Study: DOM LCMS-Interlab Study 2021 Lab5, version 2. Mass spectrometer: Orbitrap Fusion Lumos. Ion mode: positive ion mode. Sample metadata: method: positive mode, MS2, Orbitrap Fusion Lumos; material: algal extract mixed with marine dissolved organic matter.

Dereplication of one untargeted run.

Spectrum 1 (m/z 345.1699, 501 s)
dominant: [345.1684 [precursor]]
intermediate: [285.1476 [C18H21O3+]	327.1579 [C20H23O4+]	285.1112 [C17H17O4+]	313.1424 [C19H21O4+]	267.1371 [C18H19O2+]	225.1266 [C16H17O+]	271.1320 [C17H19O3+]	299.1632 [C19H23O3+]	239.1423 [C17H19O+]	211.1111 [C15H15O+]	253.1215 [C17H17O2+]	239.1058 [C16H15O2+]	243.1371 [C16H19O2+]]
Identity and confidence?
Ion formula C20H25O5+; adduct and structure open. (p = 1.00)

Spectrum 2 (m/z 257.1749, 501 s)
dominant: [225.1482 [C13H21O3+]	207.1377 [C13H19O2+]	95.0489 [C6H7O+]]
intermediate: [99.0438 [C5H7O2+]]
minor: [197.1322	81.0696 [C6H9+]	97.0645 [C6H9O+]	105.0696 [C8H9+]	147.1166 [C11H15+]	71.0489 [C4H7O+]	197.0959	171.1165 [C13H15+]	119.0852 [C9H11+]	109.0646 [C7H9O+]]
Annotation?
Ion formula C14H25O4+; adduct and structure open. (p = 1.00)

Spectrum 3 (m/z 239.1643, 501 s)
dominant: [95.0488 [C6H7O+]	207.1377 [C13H19O2+]]
intermediate: [95.0852 [C7H11+]	81.0695 [C6H9+]	97.0645 [C6H9O+]	119.0852 [C9H11+]	105.0696 [C8H9+]	239.1640 [precursor]	109.0646 [C7H9O+]	107.0853 [C8H11+]	135.1166 [C10H15+]	207.1014	179.1064 [C11H15O2+]	93.0696 [C7H9+]]
What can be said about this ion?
Ion formula C14H23O3+; adduct and structure open. (p = 1.00)
